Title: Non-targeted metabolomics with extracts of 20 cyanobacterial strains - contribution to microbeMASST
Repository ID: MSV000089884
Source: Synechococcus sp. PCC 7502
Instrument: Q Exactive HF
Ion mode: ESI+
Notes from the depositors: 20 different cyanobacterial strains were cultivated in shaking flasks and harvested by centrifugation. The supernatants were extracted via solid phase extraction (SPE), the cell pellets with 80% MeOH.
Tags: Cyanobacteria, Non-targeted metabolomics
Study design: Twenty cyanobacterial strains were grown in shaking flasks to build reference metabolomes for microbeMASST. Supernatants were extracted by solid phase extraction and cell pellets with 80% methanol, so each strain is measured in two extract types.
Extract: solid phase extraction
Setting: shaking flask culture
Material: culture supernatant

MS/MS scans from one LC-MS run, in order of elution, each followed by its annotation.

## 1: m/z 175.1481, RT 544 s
175.1478 100 [precursor]
133.1014 96 [C10H13+ (loss of C3H6)]
119.0858 73 [C9H11+ (loss of C4H8)]
105.0703 34 [C8H9+ (loss of C5H10)]
91.0546 30 [C7H7+ (loss of C6H12)]
147.1167 26 [C11H15+ (loss of C2H4)]
81.0705 17 [C6H9+ (loss of C7H10)]
131.0857 14 [C10H11+ (loss of C3H8)]
95.0862 12 [C7H11+ (loss of C6H8)]
107.0860 12 [C8H11+ (loss of C5H8)]
What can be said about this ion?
Ion formula C13H19+; adduct and structure open.

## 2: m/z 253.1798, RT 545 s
165.1275 100 [C11H17O+ (loss of C4H8O2)]
253.1798 98 [precursor]
235.1693 72 [C15H23O2+ (loss of H2O)]
89.0602 65
71.0498 58 [C4H7O+]
179.1067 34 [C11H15O2+ (loss of C4H10O)]
95.0496 19 [C6H7O+]
69.0705 12 [C5H9+]
109.0651 12 [C7H9O+]
191.1430 10 [C13H19O+ (loss of C2H6O2)]
Which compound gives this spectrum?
C15H25O3+; most likely C15H24O3 as [M+H]+. No structure assigned.

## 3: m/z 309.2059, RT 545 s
135.0806 100 [C9H11O+]
93.0704 40 [C7H9+]
163.0755 39 [C10H11O2+]
107.0495 37 [C7H7O+]
117.0702 32 [C9H9+]
95.0860 32 [C7H11+]
145.0649 29 [C10H9O+]
81.0704 20 [C6H9+]
91.0547 20 [C7H7+]
79.0548 17 [C6H7+]
Identity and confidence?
Ion formula C18H29O4+; adduct and structure open.

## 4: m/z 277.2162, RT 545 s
277.2160 100 [precursor]
93.0704 88 [C7H9+]
107.0858 62 [C8H11+]
81.0704 53 [C6H9+]
135.1171 52 [C10H15+]
79.0548 51 [C6H7+]
67.0549 49 [C5H7+]
121.1014 48 [C9H13+]
95.0859 44 [C7H11+]
149.1325 31 [C11H17+]
What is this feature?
Ion formula C18H29O2+; adduct and structure open.

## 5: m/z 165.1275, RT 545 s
165.1275 100 [precursor]
95.0496 62 [C6H7O+ (loss of C5H10)]
109.0652 22 [C7H9O+ (loss of C4H8)]
81.0703 14 [C6H9+ (loss of C5H8O)]
147.1170 13 [C11H15+ (loss of H2O)]
119.0860 12 [C9H11+ (loss of C2H6O)]
107.0860 12 [C8H11+ (loss of C3H6O)]
141.9792 9
105.0704 9 [C8H9+ (loss of C3H8O)]
95.0858 9 [C7H11+ (loss of C4H6O)]
Best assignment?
Ion formula C11H17O+; adduct and structure open.

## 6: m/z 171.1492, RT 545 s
89.0714 100 [C3H9N2O+ (loss of C6H10)]
171.1493 92 [precursor]
72.0450 91 [C3H6NO+ (loss of C6H13N)]
83.0861 29 [C6H11+ (loss of C3H8N2O)]
55.0549 18 [C4H7+]
156.0934 8
97.1015 6 [C7H13+ (loss of C2H6N2O)]
143.0855 5
148.9771 4
69.0704 3
Identity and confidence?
C9H19N2O+; most likely C9H18N2O as [M+H]+. No structure assigned.
Chance of each structure for C9H18N2O [M+H]+: 3-Cyclohexyl-1,1-dimethylurea, CN(C)C(=O)NC1CCCCC1: 49% | something else: 51%

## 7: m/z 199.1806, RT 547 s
74.0970 100 [C4H12N+]
100.0761 32 [C5H10NO+ (loss of C6H13N)]
199.1804 27 [precursor]
72.0450 8 [C3H6NO+]
83.0858 7 [C6H11+]
157.1011 7
143.0853 5
171.1166 4
117.1023 3
55.0549 3
What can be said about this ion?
C11H23N2O+; most likely C11H22N2O as [M+H]+. No structure assigned. Class: Organic carbonic acids and derivatives.
Chance of each structure for C11H22N2O [M+H]+: 3-cyclohexyl-1,1-diethylurea, CCN(CC)C(=O)NC1CCCCC1: 20% | something else: 80%

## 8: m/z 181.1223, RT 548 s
181.1223 100 [precursor]
135.1169 33 [C10H15+ (loss of CH2O2)]
163.1117 28 [C11H15O+ (loss of H2O)]
107.0858 17 [C8H11+ (loss of C3H6O2)]
121.1014 12 [C9H13+ (loss of C2H4O2)]
95.0859 10 [C7H11+ (loss of C4H6O2)]
145.1012 8 [C11H13+ (loss of 2 H2O)]
93.0703 7 [C7H9+ (loss of C4H8O2)]
139.0753 7 [C8H11O2+ (loss of C3H6)]
81.0704 4 [C6H9+]
Annotation?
C11H16O2, seen as [M+H]+. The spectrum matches Dihydroactinidiolide, CC1(C)CCCC2(C)OC(=O)C=C12 (MSI level 2). Class: Organoheterocyclic compounds / Benzofurans.

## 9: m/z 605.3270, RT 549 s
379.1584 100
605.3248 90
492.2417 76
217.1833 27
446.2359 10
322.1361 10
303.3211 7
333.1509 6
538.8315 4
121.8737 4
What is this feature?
Unknown.

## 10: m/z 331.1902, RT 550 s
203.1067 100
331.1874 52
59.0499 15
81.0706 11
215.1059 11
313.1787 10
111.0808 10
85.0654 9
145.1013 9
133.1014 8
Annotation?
Not annotated.

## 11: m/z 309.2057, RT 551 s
135.0806 100 [C9H11O+]
163.0754 45 [C10H11O2+]
93.0704 40 [C7H9+]
107.0495 40 [C7H7O+]
117.0702 33 [C9H9+]
145.0649 31 [C10H9O+]
91.0547 23 [C7H7+]
95.0860 20 [C7H11+]
79.0548 18 [C6H7+]
81.0704 16 [C6H9+]
Identity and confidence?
Ion formula C18H29O4+; adduct and structure open.

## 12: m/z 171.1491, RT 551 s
89.0714 100 [C3H9N2O+ (loss of C6H10)]
72.0450 92 [C3H6NO+ (loss of C6H13N)]
171.1493 89 [precursor]
83.0861 29 [C6H11+ (loss of C3H8N2O)]
55.0549 17 [C4H7+]
156.0933 9
143.0856 6
97.1015 6 [C7H13+ (loss of C2H6N2O)]
148.9771 5
129.0698 4
Identity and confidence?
C9H19N2O+; most likely C9H18N2O as [M+H]+. No structure assigned.
Chance of each structure for C9H18N2O [M+H]+: 3-Cyclohexyl-1,1-dimethylurea, CN(C)C(=O)NC1CCCCC1: 49% | something else: 51%

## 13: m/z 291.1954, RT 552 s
151.0754 100 [C9H11O2+]
207.1379 67 [C13H19O2+ (loss of C5H8O)]
189.1275 37 [C13H17O+]
291.1950 35 [precursor]
111.0808 30 [C7H11O+]
123.0807 22 [C8H11O+]
81.0704 19 [C6H9+]
93.0704 15 [C7H9+]
273.1846 14
135.0806 13 [C9H11O+]
Best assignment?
Ion formula C18H27O3+; adduct and structure open.

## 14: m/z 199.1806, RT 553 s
74.0970 100 [C4H12N+]
100.0761 34 [C5H10NO+ (loss of C6H13N)]
199.1803 25 [precursor]
72.0450 8 [C3H6NO+]
83.0860 7 [C6H11+]
157.1015 6
69.0704 5 [C5H9+]
143.0851 4
55.0548 4
171.1169 2
What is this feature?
C11H23N2O+; most likely C11H22N2O as [M+H]+. No structure assigned. Class: Organic carbonic acids and derivatives.
Chance of each structure for C11H22N2O [M+H]+: 3-cyclohexyl-1,1-diethylurea, CCN(CC)C(=O)NC1CCCCC1: 20% | something else: 80%

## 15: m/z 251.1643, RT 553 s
233.1534 100 [C15H21O2+ (loss of H2O)]
121.1015 38 [C9H13+]
81.0704 31 [C6H9+]
135.0807 26 [C9H11O+]
95.0859 26 [C7H11+]
181.0852 25
69.0705 25 [C5H9+]
191.1427 24 [C13H19O+ (loss of C2H4O2)]
251.1614 24
121.0649 23 [C8H9O+]
Annotation?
Level 3: related to the [M+H-H2O]+ ion of 2-(6-hydroxy-6-methyloctyl)-2H-furan-5-one, CCC(C)(O)CCCCCC1C=CC(=O)O1, with +C2H2O (+42.0106 Da). Ion formula C15H23O3+. The formula is firmer than the structure.

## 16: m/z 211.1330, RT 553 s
81.0341 100 [C5H5O+]
83.0498 52 [C5H7O+]
81.0705 41 [C6H9+]
83.0860 39 [C6H11+]
95.0497 34 [C6H7O+]
193.1219 34 [C12H17O2+ (loss of H2O)]
55.0549 33 [C4H7+]
67.0549 30 [C5H7+]
79.0547 29 [C6H7+]
91.0548 25 [C7H7+]
Identity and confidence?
Ion formula C12H19O3+; adduct and structure open.
Chance of each structure for C12H18O3 [M+H]+: 2-furan-octanoic acid, O=C(O)CCCCCCCc1ccco1: 47% | something else: 53%

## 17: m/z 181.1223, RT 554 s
181.1223 100 [precursor]
135.1169 34 [C10H15+ (loss of CH2O2)]
163.1117 27 [C11H15O+ (loss of H2O)]
107.0859 17 [C8H11+ (loss of C3H6O2)]
121.1014 12 [C9H13+ (loss of C2H4O2)]
95.0860 11 [C7H11+ (loss of C4H6O2)]
93.0703 9 [C7H9+ (loss of C4H8O2)]
145.1014 8 [C11H13+ (loss of 2 H2O)]
139.0755 7 [C8H11O2+ (loss of C3H6)]
81.0704 6 [C6H9+]
Best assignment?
Dihydroactinidiolide, C11H16O2, [M+H]+, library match (level 2). SMILES CC1(C)CCCC2(C)OC(=O)C=C12. (Organoheterocyclic compounds > Benzofurans)

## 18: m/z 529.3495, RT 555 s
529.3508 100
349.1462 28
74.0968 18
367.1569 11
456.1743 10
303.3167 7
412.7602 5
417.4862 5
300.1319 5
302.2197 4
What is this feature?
Unknown.

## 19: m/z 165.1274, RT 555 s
165.1273 100 [precursor]
95.0495 77 [C6H7O+ (loss of C5H10)]
119.0859 20 [C9H11+ (loss of C2H6O)]
109.0653 17 [C7H9O+ (loss of C4H8)]
95.0859 15 [C7H11+ (loss of C4H6O)]
81.0703 14 [C6H9+ (loss of C5H8O)]
147.1168 14 [C11H15+ (loss of H2O)]
105.0701 13 [C8H9+ (loss of C3H8O)]
107.0856 13 [C8H11+ (loss of C3H6O)]
109.1013 12 [C8H13+ (loss of C3H4O)]
Identity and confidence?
Ion formula C11H17O+; adduct and structure open.

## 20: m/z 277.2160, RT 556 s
93.0703 100 [C7H9+]
277.2158 82 [precursor]
107.0858 66 [C8H11+]
81.0704 65 [C6H9+]
121.1014 58 [C9H13+]
95.0861 49 [C7H11+]
67.0549 44 [C5H7+]
135.1168 42 [C10H15+]
79.0548 41 [C6H7+]
119.0859 34 [C9H11+]
Annotation?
Ion formula C18H29O2+; adduct and structure open.

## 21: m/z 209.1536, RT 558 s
81.0704 100 [C6H9+]
95.0859 90 [C7H11+]
203.9384 45
93.0702 25 [C7H9+]
149.1324 24 [C11H17+ (loss of C2H4O2)]
107.0859 22 [C8H11+]
109.1014 22 [C8H13+]
209.1528 21 [precursor]
67.0551 21 [C5H7+]
79.0549 13 [C6H7+]
What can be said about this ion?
Ion formula C13H21O2+; adduct and structure open.

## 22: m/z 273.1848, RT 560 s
273.1847 100 [precursor]
185.0963 83 [C13H13O+ (loss of C5H12O)]
203.1069 37 [C13H15O2+ (loss of C5H10)]
157.1013 36 [C12H13+]
189.1274 33 [C13H17O+ (loss of C5H8O)]
227.1794 33 [C17H23+ (loss of CH2O2)]
255.1738 25
143.0857 24 [C11H11+]
171.1168 23 [C13H15+]
95.0497 20 [C6H7O+]
What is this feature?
Ion formula C18H25O2+; adduct and structure open.

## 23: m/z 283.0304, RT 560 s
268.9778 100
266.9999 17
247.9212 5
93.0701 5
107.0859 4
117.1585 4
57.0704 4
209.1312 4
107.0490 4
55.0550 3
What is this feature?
No annotation.

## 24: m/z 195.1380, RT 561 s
71.0862 100 [C5H11+]
81.0704 61 [C6H9+]
93.0705 52 [C7H9+]
99.0809 41 [C6H11O+ (loss of C6H8O)]
79.0549 39 [C6H7+]
67.0549 35 [C5H7+]
135.1172 33 [C10H15+ (loss of C2H4O2)]
195.1369 29 [precursor]
95.0859 28 [C7H11+]
107.0860 26 [C8H11+ (loss of C4H8O2)]
Annotation?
Ion formula C12H19O2+; adduct and structure open.

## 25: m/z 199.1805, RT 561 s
74.0971 100 [C4H12N+]
100.0762 26 [C5H10NO+ (loss of C6H13N)]
199.1803 25 [precursor]
83.0860 8 [C6H11+]
72.0447 6 [C3H6NO+]
157.1008 5
171.1167 4
69.0704 3
143.0853 3
55.0549 3
What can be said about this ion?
C11H23N2O+; most likely C11H22N2O as [M+H]+. No structure assigned. Class: Organic carbonic acids and derivatives.
Chance of each structure for C11H22N2O [M+H]+: 3-cyclohexyl-1,1-diethylurea, CCN(CC)C(=O)NC1CCCCC1: 20% | something else: 80%

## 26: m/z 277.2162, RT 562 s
69.0706 100 [C5H9+]
93.0705 53 [C7H9+]
277.2162 43 [precursor]
95.0860 41 [C7H11+]
121.1015 39 [C9H13+]
81.0705 37 [C6H9+]
107.0859 36 [C8H11+]
135.1173 31 [C10H15+]
67.0549 28 [C5H7+]
79.0549 26 [C6H7+]
Which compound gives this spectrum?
Ion formula C18H29O2+; adduct and structure open.

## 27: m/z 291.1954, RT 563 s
291.1951 100 [precursor]
151.0753 99 [C9H11O2+]
81.0704 87 [C6H9+]
93.0703 80 [C7H9+]
273.1848 65 [C18H25O2+ (loss of H2O)]
207.1381 65 [C13H19O2+ (loss of C5H8O)]
67.0549 58 [C5H7+]
95.0860 57 [C7H11+]
189.1275 55 [C13H17O+]
111.0806 55 [C7H11O+]
What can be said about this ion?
Ion formula C18H27O3+; adduct and structure open.

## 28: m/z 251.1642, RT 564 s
233.1535 100 [C15H21O2+ (loss of H2O)]
181.0857 43 [C10H13O3+ (loss of C5H10)]
191.1434 31 [C13H19O+ (loss of C2H4O2)]
163.0753 29 [C10H11O2+ (loss of C5H12O)]
135.0806 28 [C9H11O+]
121.0649 28 [C8H9O+]
251.1633 26 [precursor]
121.1012 21 [C9H13+]
109.1015 18 [C8H13+]
95.0861 18 [C7H11+]
What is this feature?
C15H23O3+; most likely C15H22O3 as [M+H]+. No structure assigned.

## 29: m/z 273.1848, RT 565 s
273.1844 100 [precursor]
171.1169 43 [C13H15+]
227.1794 37 [C17H23+ (loss of CH2O2)]
157.1012 32 [C12H13+]
255.1747 28 [C18H23O+ (loss of H2O)]
119.0858 27 [C9H11+]
185.0963 26 [C13H13O+ (loss of C5H12O)]
143.0860 25 [C11H11+]
145.1013 23 [C11H13+]
95.0863 22 [C7H11+]
What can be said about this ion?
Ion formula C18H25O2+; adduct and structure open.

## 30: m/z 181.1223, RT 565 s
181.1223 100 [precursor]
135.1170 35 [C10H15+ (loss of CH2O2)]
163.1118 27 [C11H15O+ (loss of H2O)]
107.0858 18 [C8H11+ (loss of C3H6O2)]
121.1013 15 [C9H13+ (loss of C2H4O2)]
93.0704 11 [C7H9+ (loss of C4H8O2)]
145.1016 9 [C11H13+ (loss of 2 H2O)]
81.0706 9 [C6H9+]
95.0860 9 [C7H11+ (loss of C4H6O2)]
121.0651 7 [C8H9O+ (loss of C3H8O)]
Which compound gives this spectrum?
Putatively Dihydroactinidiolide (C11H16O2, [M+H]+): CC1(C)CCCC2(C)OC(=O)C=C12. Compound class: Organoheterocyclic compounds > Benzofurans.
